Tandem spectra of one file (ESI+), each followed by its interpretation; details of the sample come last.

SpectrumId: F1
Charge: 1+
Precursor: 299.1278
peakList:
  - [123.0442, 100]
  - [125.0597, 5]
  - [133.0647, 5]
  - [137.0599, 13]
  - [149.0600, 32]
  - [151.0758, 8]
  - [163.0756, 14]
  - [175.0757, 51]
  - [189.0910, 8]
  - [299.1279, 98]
The ion is C18H19O4+. Elutes at 2.5 min.
Assigned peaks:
- 123.0442 = C7H7O2+
- 125.0597 = C7H9O2+
- 133.0647 = C9H9O+
- 137.0599 = C8H9O2+
- 149.0600 = C9H9O2+
- 151.0758 = C9H11O2+
- 163.0756 = C10H11O2+
- 175.0757 = C11H11O2+
- 189.0910 = C12H13O2+
- 299.1279 = C18H19O4+ precursor

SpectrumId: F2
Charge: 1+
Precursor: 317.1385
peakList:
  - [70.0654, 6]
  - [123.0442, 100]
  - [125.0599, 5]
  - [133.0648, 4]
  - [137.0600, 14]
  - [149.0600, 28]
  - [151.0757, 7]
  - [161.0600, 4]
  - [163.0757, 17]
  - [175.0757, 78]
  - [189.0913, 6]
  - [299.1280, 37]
The ion is C18H21O5+. Elutes at 2.5 min.
Assigned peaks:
- 123.0442 = C7H7O2+
- 125.0599 = C7H9O2+
- 133.0648 = C9H9O+
- 137.0600 = C8H9O2+
- 149.0600 = C9H9O2+
- 151.0757 = C9H11O2+
- 161.0600 = C10H9O2+
- 163.0757 = C10H11O2+
- 175.0757 = C11H11O2+
- 189.0913 = C12H13O2+
- 299.1280 = C18H19O4+ loss of H2O

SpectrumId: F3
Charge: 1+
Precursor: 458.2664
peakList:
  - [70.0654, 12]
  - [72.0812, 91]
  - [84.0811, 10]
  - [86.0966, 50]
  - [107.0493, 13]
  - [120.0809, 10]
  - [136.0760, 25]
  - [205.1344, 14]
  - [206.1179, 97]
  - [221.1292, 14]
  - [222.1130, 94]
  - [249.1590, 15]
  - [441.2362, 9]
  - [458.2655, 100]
C25H36N3O5+; most likely C25H35N3O5 as [M+H]+. No structure assigned. Likely class: Phenols. Elutes at 2.5 min.
Chance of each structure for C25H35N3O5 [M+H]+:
- NCCCCN(CCCNC(=O)CCc1ccc(O)cc1)C(=O)CCc1ccc(O)c(O)c1 (in silico): 0.10
- NCCCCN(CCCNC(=O)CCc1ccc(O)c(O)c1)C(=O)CCc1ccc(O)cc1 (in silico): 0.06
- other: 0.84
Assigned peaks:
- 70.0654 = C4H8N+
- 72.0812 = C4H10N+
- 84.0811 = C5H10N+
- 86.0966 = C5H12N+
- 107.0493 = C7H7O+
- 120.0809 = C8H10N+
- 136.0760 = C8H10NO+
- 205.1344 = C12H17N2O+
- 206.1179 = C12H16NO2+
- 221.1292 = C12H17N2O2+
- 222.1130 = C12H16NO3+
- 249.1590 = C14H21N2O2+
- 458.2655 = C25H36N3O5+ precursor

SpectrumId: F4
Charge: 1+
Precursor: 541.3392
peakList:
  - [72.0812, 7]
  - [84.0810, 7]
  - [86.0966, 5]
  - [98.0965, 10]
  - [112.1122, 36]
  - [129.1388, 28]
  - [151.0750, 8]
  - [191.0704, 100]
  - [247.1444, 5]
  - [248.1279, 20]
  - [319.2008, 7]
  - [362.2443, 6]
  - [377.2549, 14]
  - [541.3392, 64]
C30H45N4O5+; most likely C30H44N4O5 as [M+H]+. No structure assigned. Elutes at 2.6 min.
Assigned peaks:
- 72.0812 = C4H10N+
- 84.0810 = C5H10N+
- 86.0966 = C5H12N+
- 98.0965 = C6H12N+
- 112.1122 = C7H14N+
- 129.1388 = C7H17N2+
- 151.0750 = C9H11O2+
- 191.0704 = C11H11O3+
- 247.1444 = C14H19N2O2+
- 248.1279 = C14H18NO3+
- 319.2008 = C18H27N2O3+
- 362.2443 = C20H32N3O3+
- 377.2549 = C20H33N4O3+
- 541.3392 = C30H45N4O5+ precursor

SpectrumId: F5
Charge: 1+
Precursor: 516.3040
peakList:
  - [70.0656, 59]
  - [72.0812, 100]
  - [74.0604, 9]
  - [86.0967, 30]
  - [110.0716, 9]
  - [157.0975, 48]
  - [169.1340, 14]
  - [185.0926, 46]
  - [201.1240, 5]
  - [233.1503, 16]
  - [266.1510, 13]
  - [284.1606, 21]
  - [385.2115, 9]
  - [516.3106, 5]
C23H42N5O8+; most likely C23H41N5O8 as [M+H]+. No structure assigned. Likely class: Polypeptides. Elutes at 2.7 min.
Assigned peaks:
- 70.0656 = C4H8N+
- 72.0812 = C4H10N+
- 74.0604 = C3H8NO+
- 86.0967 = C5H12N+
- 110.0716 = C5H8N3+
- 157.0975 = C7H13N2O2+
- 169.1340 = C9H17N2O+
- 185.0926 = C8H13N2O3+
- 201.1240 = C9H17N2O3+
- 233.1503 = C10H21N2O4+
- 266.1510 = C13H20N3O3+
- 284.1606 = C13H22N3O4+

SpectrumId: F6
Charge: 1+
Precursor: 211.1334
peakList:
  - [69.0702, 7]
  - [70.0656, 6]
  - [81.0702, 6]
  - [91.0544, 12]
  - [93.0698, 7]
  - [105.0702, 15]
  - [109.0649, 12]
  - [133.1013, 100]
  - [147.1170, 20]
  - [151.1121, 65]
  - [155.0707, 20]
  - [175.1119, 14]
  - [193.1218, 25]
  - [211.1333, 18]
Jasmonic acid, C12H18O3, [M+H]+, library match (level 2). SMILES CCC=CCC1C(=O)CCC1CC(=O)O A positional isomer or stereoisomer could give the same spectrum. Elutes at 2.7 min.
Assigned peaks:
- 69.0702 = C5H9+
- 81.0702 = C6H9+
- 91.0544 = C7H7+
- 93.0698 = C7H9+
- 105.0702 = C8H9+
- 109.0649 = C7H9O+
- 133.1013 = C10H13+ loss of C2H6O3
- 147.1170 = C11H15+ loss of CH2O2 + H2O
- 151.1121 = C10H15O+ loss of C2H4O2
- 155.0707 = C8H11O3+ loss of C4H8
- 175.1119 = C12H15O+ loss of 2 H2O
- 193.1218 = C12H17O2+ loss of H2O
- 211.1333 = C12H19O3+ precursor

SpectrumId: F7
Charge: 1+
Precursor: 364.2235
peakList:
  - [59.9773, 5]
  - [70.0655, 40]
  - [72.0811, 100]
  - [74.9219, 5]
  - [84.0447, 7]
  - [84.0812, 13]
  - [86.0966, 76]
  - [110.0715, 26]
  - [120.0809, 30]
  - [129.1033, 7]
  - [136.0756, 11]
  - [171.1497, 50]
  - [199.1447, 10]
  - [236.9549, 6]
C19H30N3O4+; most likely C19H29N3O4 as [M+H]+. No structure assigned. Likely class: Polypeptides. Elutes at 2.8 min.
Chance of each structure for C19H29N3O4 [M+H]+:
- Val-Val-Phe, CC(C)C(N)C(=O)NC(C(=O)NC(Cc1ccccc1)C(=O)O)C(C)C: 0.18
- other: 0.82
Assigned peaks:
- 70.0655 = C4H8N+
- 72.0811 = C4H10N+
- 84.0447 = C4H6NO+
- 84.0812 = C5H10N+
- 86.0966 = C5H12N+
- 110.0715 = C5H8N3+
- 120.0809 = C8H10N+
- 129.1033 = C6H13N2O+
- 136.0756 = C8H10NO+
- 171.1497 = C9H19N2O+
- 199.1447 = C10H19N2O2+

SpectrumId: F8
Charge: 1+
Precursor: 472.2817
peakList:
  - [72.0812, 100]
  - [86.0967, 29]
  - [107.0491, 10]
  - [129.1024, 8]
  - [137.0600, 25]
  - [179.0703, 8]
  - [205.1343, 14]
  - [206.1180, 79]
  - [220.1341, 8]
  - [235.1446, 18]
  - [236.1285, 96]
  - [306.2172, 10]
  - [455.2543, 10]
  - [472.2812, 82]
C26H38N3O5+; most likely C26H37N3O5 as [M+H]+. No structure assigned. Likely class: Phenols. Elutes at 2.8 min.
Chance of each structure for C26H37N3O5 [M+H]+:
- COc1cc(CCC(=O)NCCCN(CCCCN)C(=O)CCc2ccc(O)cc2)ccc1O (in silico): 0.12
- COc1cc(CCC(=O)N(CCCCN)CCCNC(=O)CCc2ccc(O)cc2)ccc1O (in silico): 0.05
- other: 0.83
Assigned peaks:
- 72.0812 = C4H10N+
- 86.0967 = C5H12N+
- 107.0491 = C7H7O+
- 129.1024 = C6H13N2O+
- 137.0600 = C8H9O2+
- 179.0703 = C10H11O3+
- 205.1343 = C12H17N2O+
- 206.1180 = C12H16NO2+
- 220.1341 = C13H18NO2+
- 235.1446 = C13H19N2O2+
- 236.1285 = C13H18NO3+
- 306.2172 = C17H28N3O2+
- 455.2543 = C26H35N2O5+ loss of NH3
- 472.2812 = C26H38N3O5+ precursor

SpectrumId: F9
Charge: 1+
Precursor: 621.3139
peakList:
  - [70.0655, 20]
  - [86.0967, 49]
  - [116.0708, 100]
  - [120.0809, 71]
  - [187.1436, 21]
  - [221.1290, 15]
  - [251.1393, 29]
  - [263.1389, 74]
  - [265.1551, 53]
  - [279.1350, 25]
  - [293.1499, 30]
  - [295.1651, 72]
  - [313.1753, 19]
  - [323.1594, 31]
The ion is C30H45N4O10+. Elutes at 2.9 min.
Assigned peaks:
- 70.0655 = C4H8N+
- 86.0967 = C5H12N+
- 116.0708 = C5H10NO2+
- 120.0809 = C8H10N+
- 187.1436 = C9H19N2O2+
- 221.1290 = C12H17N2O2+
- 251.1393 = C13H19N2O3+
- 263.1389 = C14H19N2O3+
- 265.1551 = C14H21N2O3+
- 279.1350 = C14H19N2O4+
- 293.1499 = C15H21N2O4+
- 295.1651 = C15H23N2O4+
- 313.1753 = C15H25N2O5+
- 323.1594 = C16H23N2O5+

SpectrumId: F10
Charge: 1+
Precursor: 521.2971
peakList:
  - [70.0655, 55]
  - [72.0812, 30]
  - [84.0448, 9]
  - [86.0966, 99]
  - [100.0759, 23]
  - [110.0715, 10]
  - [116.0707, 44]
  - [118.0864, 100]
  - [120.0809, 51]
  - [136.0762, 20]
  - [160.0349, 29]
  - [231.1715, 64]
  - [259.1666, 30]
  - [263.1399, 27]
C26H41N4O7+; most likely C26H40N4O7 as [M+H]+. No structure assigned. Elutes at 3.0 min.
Assigned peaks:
- 70.0655 = C4H8N+
- 72.0812 = C4H10N+
- 84.0448 = C4H6NO+
- 86.0966 = C5H12N+
- 100.0759 = C5H10NO+
- 110.0715 = C5H8N3+
- 116.0707 = C5H10NO2+
- 118.0864 = C5H12NO2+
- 120.0809 = C8H10N+
- 136.0762 = C8H10NO+
- 160.0349 = C4H6N3O4+
- 231.1715 = C11H23N2O3+
- 259.1666 = C12H23N2O4+
- 263.1399 = C14H19N2O3+

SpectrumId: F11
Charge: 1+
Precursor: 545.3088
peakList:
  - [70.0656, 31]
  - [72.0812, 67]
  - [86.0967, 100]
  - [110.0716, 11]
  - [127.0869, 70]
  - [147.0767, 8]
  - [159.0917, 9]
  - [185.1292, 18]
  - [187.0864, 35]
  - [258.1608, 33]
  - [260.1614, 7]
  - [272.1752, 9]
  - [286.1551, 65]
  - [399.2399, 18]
C27H41N6O6+; most likely C27H40N6O6 as [M+H]+. No structure assigned. Likely class: Polypeptides. Elutes at 3.0 min.
Assigned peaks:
- 70.0656 = C4H8N+
- 72.0812 = C4H10N+
- 86.0967 = C5H12N+
- 110.0716 = C5H8N3+
- 127.0869 = C6H11N2O+
- 147.0767 = C5H11N2O3+
- 159.0917 = C10H11N2+
- 185.1292 = C9H17N2O2+
- 187.0864 = C11H11N2O+
- 258.1608 = C15H20N3O+
- 260.1614 = C11H22N3O4+
- 272.1752 = C16H22N3O+
- 286.1551 = C16H20N3O2+
- 399.2399 = C22H31N4O3+

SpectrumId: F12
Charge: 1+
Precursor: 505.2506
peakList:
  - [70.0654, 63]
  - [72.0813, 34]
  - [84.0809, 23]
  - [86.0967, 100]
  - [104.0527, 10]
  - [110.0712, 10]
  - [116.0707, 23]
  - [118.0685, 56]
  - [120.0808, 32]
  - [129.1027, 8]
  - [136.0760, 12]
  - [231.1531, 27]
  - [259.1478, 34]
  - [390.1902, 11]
C22H41N4O5S2+; most likely C22H40N4O5S2 as [M+H]+. No structure assigned. Likely class: Carboxylic acids and derivatives. Elutes at 3.1 min.
Assigned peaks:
- 70.0654 = C4H8N+
- 72.0813 = C4H10N+
- 84.0809 = C5H10N+
- 86.0967 = C5H12N+
- 104.0527 = C4H10NS+
- 110.0712 = C5H8N3+
- 116.0707 = C5H10NO2+
- 118.0685 = C5H12NS+
- 120.0808 = C8H10N+
- 129.1027 = C6H13N2O+
- 136.0760 = C8H10NO+
- 231.1531 = C11H23N2OS+

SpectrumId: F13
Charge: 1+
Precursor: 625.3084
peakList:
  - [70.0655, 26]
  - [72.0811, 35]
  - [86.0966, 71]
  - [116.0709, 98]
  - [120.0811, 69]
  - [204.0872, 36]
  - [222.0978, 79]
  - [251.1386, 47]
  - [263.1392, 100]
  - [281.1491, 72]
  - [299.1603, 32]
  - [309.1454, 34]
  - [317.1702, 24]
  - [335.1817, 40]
C29H45N4O11+; most likely C29H44N4O11 as [M+H]+. No structure assigned. Elutes at 3.1 min.
Chance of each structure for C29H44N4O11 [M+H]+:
- CCC(C)C(NC(=O)C(CO)NCC(=O)C(O)C(O)C(O)CO)C(=O)NC(Cc1ccccc1)C(=O)N1CCCC1C(=O)O (in silico): 0.07
- CC(C)CC(NC(=O)C(CO)NCC(=O)C(O)C(O)C(O)CO)C(=O)NC(Cc1ccccc1)C(=O)N1CCCC1C(=O)O (in silico): 0.05
- other: 0.88
Assigned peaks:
- 70.0655 = C4H8N+
- 72.0811 = C4H10N+
- 86.0966 = C5H12N+
- 116.0709 = C5H10NO2+
- 120.0811 = C8H10N+
- 204.0872 = C8H14NO5+
- 222.0978 = C8H16NO6+
- 251.1386 = C13H19N2O3+
- 263.1392 = C14H19N2O3+
- 281.1491 = C14H21N2O4+
- 299.1603 = C14H23N2O5+
- 309.1454 = C15H21N2O5+
- 317.1702 = C14H25N2O6+

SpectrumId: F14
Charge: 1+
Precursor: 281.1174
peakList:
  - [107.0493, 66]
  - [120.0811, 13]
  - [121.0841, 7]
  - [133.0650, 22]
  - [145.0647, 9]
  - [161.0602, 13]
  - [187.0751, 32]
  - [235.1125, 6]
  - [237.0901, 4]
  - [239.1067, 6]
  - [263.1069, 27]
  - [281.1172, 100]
Level 4: C18H17O3+. Elutes at 3.2 min.
Assigned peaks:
- 107.0493 = C7H7O+
- 133.0650 = C9H9O+
- 145.0647 = C10H9O+
- 161.0602 = C10H9O2+
- 187.0751 = C12H11O2+ loss of C6H6O
- 235.1125 = C17H15O+ loss of CH2O2
- 239.1067 = C16H15O2+ loss of C2H2O
- 263.1069 = C18H15O2+ loss of H2O
- 281.1172 = C18H17O3+ precursor

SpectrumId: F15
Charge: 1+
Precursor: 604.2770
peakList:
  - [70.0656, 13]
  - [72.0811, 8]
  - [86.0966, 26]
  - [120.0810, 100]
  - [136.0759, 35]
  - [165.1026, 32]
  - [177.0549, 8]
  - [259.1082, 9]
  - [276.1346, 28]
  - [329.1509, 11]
C32H38N5O7+; most likely C32H37N5O7 as [M+H]+. No structure assigned. Likely class: Polypeptides. Elutes at 3.2 min.
Chance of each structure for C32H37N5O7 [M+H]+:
- NC(=O)CCC(NC(=O)C(N)Cc1ccccc1)C(=O)NC(Cc1ccc(O)cc1)C(=O)NC(Cc1ccccc1)C(=O)O (in silico): 0.22
- other: 0.78
Assigned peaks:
- 70.0656 = C4H8N+
- 72.0811 = C4H10N+
- 86.0966 = C5H12N+
- 120.0810 = C8H10N+
- 136.0759 = C8H10NO+
- 165.1026 = C9H13N2O+
- 177.0549 = C10H9O3+
- 259.1082 = C14H15N2O3+
- 276.1346 = C14H18N3O3+
- 329.1509 = C18H21N2O4+

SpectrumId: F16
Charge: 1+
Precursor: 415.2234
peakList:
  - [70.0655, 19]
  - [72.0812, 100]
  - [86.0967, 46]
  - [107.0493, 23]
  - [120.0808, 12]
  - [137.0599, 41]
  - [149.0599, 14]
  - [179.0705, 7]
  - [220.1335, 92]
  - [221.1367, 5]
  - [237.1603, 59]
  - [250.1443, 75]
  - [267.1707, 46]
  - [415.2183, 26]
C23H31N2O5+; most likely C23H30N2O5 as [M+H]+. No structure assigned. Likely class: Phenols. Elutes at 3.3 min.
Chance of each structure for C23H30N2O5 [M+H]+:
- COc1cc(CCC(=O)NCCCCNC(=O)CCc2ccc(O)cc2)ccc1O (in silico): 0.21
- other: 0.79
Assigned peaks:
- 70.0655 = C4H8N+
- 72.0812 = C4H10N+
- 86.0967 = C5H12N+
- 107.0493 = C7H7O+
- 120.0808 = C8H10N+
- 137.0599 = C8H9O2+
- 149.0599 = C9H9O2+
- 179.0705 = C10H11O3+
- 220.1335 = C13H18NO2+
- 237.1603 = C13H21N2O2+
- 250.1443 = C14H20NO3+
- 267.1707 = C14H23N2O3+

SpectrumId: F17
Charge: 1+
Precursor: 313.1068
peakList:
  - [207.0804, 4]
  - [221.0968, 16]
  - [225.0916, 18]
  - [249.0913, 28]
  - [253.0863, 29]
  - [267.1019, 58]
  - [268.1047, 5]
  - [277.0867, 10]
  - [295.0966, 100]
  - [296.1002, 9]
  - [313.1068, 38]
C18H17O5+; most likely C18H16O5 as [M+H]+. No structure assigned. Elutes at 3.3 min.
Assigned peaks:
- 207.0804 = C15H11O+
- 221.0968 = C16H13O+ loss of C2H4O4
- 225.0916 = C15H13O2+ loss of C3H4O3
- 249.0913 = C17H13O2+ loss of CH2O2 + H2O
- 253.0863 = C16H13O3+ loss of C2H4O2
- 267.1019 = C17H15O3+ loss of CH2O2
- 277.0867 = C18H13O3+ loss of 2 H2O
- 295.0966 = C18H15O4+ loss of H2O
- 313.1068 = C18H17O5+ precursor

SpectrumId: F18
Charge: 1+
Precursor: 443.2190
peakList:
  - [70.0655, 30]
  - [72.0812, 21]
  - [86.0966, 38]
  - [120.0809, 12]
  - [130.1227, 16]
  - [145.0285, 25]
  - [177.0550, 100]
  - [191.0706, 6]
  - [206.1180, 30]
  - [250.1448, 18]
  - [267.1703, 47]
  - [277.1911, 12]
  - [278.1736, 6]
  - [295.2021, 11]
The ion is C24H31N2O6+. Elutes at 3.4 min.
Assigned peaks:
- 70.0655 = C4H8N+
- 72.0812 = C4H10N+
- 86.0966 = C5H12N+
- 120.0809 = C8H10N+
- 130.1227 = C7H16NO+
- 145.0285 = C9H5O2+
- 177.0550 = C10H9O3+
- 191.0706 = C11H11O3+
- 206.1180 = C12H16NO2+
- 250.1448 = C14H20NO3+
- 267.1703 = C14H23N2O3+
- 277.1911 = C16H25N2O2+
- 295.2021 = C16H27N2O3+

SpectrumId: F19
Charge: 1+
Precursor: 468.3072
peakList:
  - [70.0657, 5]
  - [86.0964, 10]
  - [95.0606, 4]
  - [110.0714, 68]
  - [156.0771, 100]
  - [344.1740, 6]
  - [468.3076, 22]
C24H42N3O6+; most likely C24H41N3O6 as [M+H]+. No structure assigned. Likely class: Carboxylic acids and derivatives. Elutes at 3.5 min.
Assigned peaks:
- 70.0657 = C4H8N+
- 86.0964 = C5H12N+
- 95.0606 = C5H7N2+
- 110.0714 = C5H8N3+
- 156.0771 = C6H10N3O2+
- 468.3076 = C24H42N3O6+ precursor

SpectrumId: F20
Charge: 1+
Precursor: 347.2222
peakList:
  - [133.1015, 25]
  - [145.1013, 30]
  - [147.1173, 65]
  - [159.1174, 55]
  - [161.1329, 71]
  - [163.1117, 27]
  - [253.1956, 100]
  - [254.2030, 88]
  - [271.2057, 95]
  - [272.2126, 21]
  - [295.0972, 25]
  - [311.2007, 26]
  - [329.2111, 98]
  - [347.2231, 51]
The ion is C21H31O4+. Likely class: Steroids and steroid derivatives. Elutes at 3.5 min.
Assigned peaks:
- 133.1015 = C10H13+
- 145.1013 = C11H13+
- 147.1173 = C11H15+
- 159.1174 = C12H15+
- 161.1329 = C12H17+
- 163.1117 = C11H15O+
- 253.1956 = C19H25+ loss of C2H6O4
- 254.2030 = C19H26+•
- 271.2057 = C19H27O+ loss of C2H4O3
- 311.2007 = C21H27O2+ loss of 2 H2O
- 329.2111 = C21H29O3+ loss of H2O
- 347.2231 = C21H31O4+ precursor

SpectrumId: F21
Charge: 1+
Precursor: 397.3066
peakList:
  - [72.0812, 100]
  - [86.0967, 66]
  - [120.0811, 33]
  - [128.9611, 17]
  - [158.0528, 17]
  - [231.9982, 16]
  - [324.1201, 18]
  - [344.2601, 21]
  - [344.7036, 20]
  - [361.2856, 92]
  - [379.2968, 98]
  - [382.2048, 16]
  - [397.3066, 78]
Ion formula probably C22H41N2O4+. Possibly formed in the source. Elutes at 3.5 min.
Assigned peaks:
- 72.0812 = C4H10N+
- 86.0967 = C5H12N+
- 120.0811 = C8H10N+
- 344.2601 = C22H34NO2+ loss of 2 H2O + NH3
- 361.2856 = C22H37N2O2+ loss of 2 H2O
- 379.2968 = C22H39N2O3+ loss of H2O
- 397.3066 = C22H41N2O4+ precursor

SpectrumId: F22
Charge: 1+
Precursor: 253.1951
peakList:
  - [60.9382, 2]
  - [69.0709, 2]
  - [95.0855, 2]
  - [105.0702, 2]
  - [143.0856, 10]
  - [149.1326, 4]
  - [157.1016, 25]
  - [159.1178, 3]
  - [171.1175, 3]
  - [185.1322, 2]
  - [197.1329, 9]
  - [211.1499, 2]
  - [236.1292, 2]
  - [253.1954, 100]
The ion is C19H25+. May be an in-source fragment of F20. Elutes at 3.5 min.
Assigned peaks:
- 69.0709 = C5H9+
- 95.0855 = C7H11+
- 105.0702 = C8H9+
- 143.0856 = C11H11+
- 149.1326 = C11H17+
- 157.1016 = C12H13+ loss of C7H12
- 159.1178 = C12H15+ loss of C7H10
- 171.1175 = C13H15+ loss of C6H10
- 185.1322 = C14H17+ loss of C5H8
- 197.1329 = C15H17+ loss of C4H8
- 253.1954 = C19H25+ precursor

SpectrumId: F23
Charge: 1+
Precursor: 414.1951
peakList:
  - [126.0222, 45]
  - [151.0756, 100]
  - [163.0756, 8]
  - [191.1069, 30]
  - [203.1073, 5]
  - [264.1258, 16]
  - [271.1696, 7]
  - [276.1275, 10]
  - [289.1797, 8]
C20H32NO6S+; most likely C20H31NO6S as [M+H]+. No structure assigned. Elutes at 4.0 min.
Chance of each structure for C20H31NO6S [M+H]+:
- Cc1c(O)cc2c(c1C)OC(C)(CCCC(C)C(=O)NCCS(=O)(=O)O)CC2 (in silico): 0.23
- other: 0.77
Assigned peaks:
- 126.0222 = C2H8NO3S+
- 151.0756 = C9H11O2+
- 163.0756 = C10H11O2+
- 191.1069 = C12H15O2+
- 203.1073 = C13H15O2+
- 264.1258 = C11H22NO4S+
- 271.1696 = C18H23O2+
- 276.1275 = C12H22NO4S+
- 289.1797 = C18H25O3+

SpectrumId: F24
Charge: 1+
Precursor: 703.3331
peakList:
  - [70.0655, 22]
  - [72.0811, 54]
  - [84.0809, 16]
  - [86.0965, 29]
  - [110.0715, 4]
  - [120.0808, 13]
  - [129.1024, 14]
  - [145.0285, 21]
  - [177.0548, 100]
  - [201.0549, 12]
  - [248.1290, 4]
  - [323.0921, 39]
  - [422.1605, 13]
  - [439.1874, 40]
C38H47N4O9+; most likely C38H46N4O9 as [M+H]+. No structure assigned. Elutes at 4.1 min.
Assigned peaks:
- 70.0655 = C4H8N+
- 72.0811 = C4H10N+
- 84.0809 = C5H10N+
- 86.0965 = C5H12N+
- 110.0715 = C5H8N3+
- 120.0808 = C8H10N+
- 129.1024 = C6H13N2O+
- 145.0285 = C9H5O2+
- 177.0548 = C10H9O3+
- 201.0549 = C12H9O3+
- 248.1290 = C14H18NO3+
- 422.1605 = C24H24NO6+
- 439.1874 = C24H27N2O6+

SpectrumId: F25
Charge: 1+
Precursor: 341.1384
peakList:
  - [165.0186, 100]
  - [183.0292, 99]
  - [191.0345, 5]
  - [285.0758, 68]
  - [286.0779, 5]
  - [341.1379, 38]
The ion is C20H21O5+. Elutes at 5.3 min.
Assigned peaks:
- 165.0186 = C8H5O4+
- 183.0292 = C8H7O5+
- 191.0345 = C10H7O4+
- 285.0758 = C16H13O5+ loss of C4H8
- 341.1379 = C20H21O5+ precursor

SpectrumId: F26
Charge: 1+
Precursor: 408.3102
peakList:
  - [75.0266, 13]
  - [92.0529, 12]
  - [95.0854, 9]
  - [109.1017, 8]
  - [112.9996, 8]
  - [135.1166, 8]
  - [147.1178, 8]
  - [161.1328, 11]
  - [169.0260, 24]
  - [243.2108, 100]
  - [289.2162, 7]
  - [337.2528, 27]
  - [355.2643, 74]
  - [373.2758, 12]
The ion is C24H42NO4+. Likely class: Steroids and steroid derivatives. Elutes at 5.8 min.
Chance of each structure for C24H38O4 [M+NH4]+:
- 3alpha,12beta-Dihydroxy-5beta-chol-9(11)-en-24-oic Acid, CC(CCC(=O)O)C1CCC2C3CCC4CC(O)CCC4(C)C3=CC(O)C12C: 0.06
- 7alpha-hydroxy-3-oxo-5beta-cholan-24-oate, CC(CCC(=O)O)C1CCC2C3C(O)CC4CC(=O)CCC4(C)C3CCC12C: 0.05
- other: 0.89
Assigned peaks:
- 95.0854 = C7H11+
- 109.1017 = C8H13+
- 135.1166 = C10H15+
- 147.1178 = C11H15+
- 161.1328 = C12H17+
- 243.2108 = C18H27+
- 289.2162 = C19H29O2+
- 337.2528 = C24H33O+ loss of H9NO3
- 355.2643 = C24H35O2+ loss of 2 H2O + NH3
- 373.2758 = C24H37O3+ loss of H2O + NH3

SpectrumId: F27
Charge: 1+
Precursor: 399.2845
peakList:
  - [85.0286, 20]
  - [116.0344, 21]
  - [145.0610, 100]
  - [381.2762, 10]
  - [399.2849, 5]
The ion is C21H39N2O5+. Likely class: Carboxylic acids and derivatives. Elutes at 6.0 min.
Assigned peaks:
- 85.0286 = C4H5O2+
- 116.0344 = C4H6NO3+
- 145.0610 = C5H9N2O3+
- 381.2762 = C21H37N2O4+ loss of H2O
- 399.2849 = C21H39N2O5+ precursor

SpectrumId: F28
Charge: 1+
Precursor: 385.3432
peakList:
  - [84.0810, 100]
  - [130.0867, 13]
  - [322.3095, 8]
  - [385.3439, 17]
C22H45N2O3+; most likely C22H44N2O3 as [M+H]+. No structure assigned. Elutes at 6.0 min.
Chance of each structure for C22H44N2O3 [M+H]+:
- 2-amino-6-(hexadecanoylamino)hexanoic acid, CCCCCCCCCCCCCCCC(=O)NCCCCC(N)C(=O)O: 0.18
- Lys-C16:0, CCCCCCCCCCCCCCCC(=O)NC(CCCCN)C(=O)O: 0.12
- other: 0.70
Assigned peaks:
- 84.0810 = C5H10N+
- 130.0867 = C6H12NO2+
- 322.3095 = C21H40NO+ loss of CH5NO2
- 385.3439 = C22H45N2O3+ precursor

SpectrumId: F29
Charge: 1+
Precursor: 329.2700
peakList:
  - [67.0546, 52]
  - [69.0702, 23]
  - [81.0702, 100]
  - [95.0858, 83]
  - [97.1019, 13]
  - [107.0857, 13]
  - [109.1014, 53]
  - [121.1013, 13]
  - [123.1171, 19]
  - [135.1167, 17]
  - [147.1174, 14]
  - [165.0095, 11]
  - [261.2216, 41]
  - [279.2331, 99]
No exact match. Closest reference: 8-hydroxy-8-(3-octyloxiran-2-yl)octanoic acid, CCCCCCCCC1OC1C(O)CCCCCCC(=O)O ([M+H]+ 315.2530), shifted by +14.0157 (+CH2). That gives C19H36O4 ([M+H]+). Probably one more CH2 (methylated form or homolog); the site is not known. The formula is firmer than the structure. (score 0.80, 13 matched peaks). Elutes at 6.2 min.
Assigned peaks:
- 67.0546 = C5H7+
- 69.0702 = C5H9+
- 81.0702 = C6H9+
- 95.0858 = C7H11+
- 97.1019 = C7H13+
- 107.0857 = C8H11+
- 109.1014 = C8H13+
- 121.1013 = C9H13+
- 123.1171 = C9H15+
- 135.1167 = C10H15+
- 147.1174 = C11H15+
- 261.2216 = C18H29O+ loss of CH8O3
- 279.2331 = C18H31O2+ loss of CH6O2

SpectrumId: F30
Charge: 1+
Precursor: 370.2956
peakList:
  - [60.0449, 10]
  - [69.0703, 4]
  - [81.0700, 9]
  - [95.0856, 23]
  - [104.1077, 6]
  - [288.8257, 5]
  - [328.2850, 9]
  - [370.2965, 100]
The ion is C21H40NO4+. Elutes at 6.2 min.
Assigned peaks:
- 60.0449 = C2H6NO+
- 69.0703 = C5H9+
- 81.0700 = C6H9+
- 95.0856 = C7H11+
- 104.1077 = C5H14NO+
- 328.2850 = C19H38NO3+ loss of C2H2O
- 370.2965 = C21H40NO4+ precursor

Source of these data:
Organism or sample type: Mus musculus
Instrument: Q Exactive
Run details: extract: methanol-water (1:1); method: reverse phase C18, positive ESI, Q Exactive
Data set: ABX 3D Mouse Plates 1-16
Tags: 3DMouse
MassIVE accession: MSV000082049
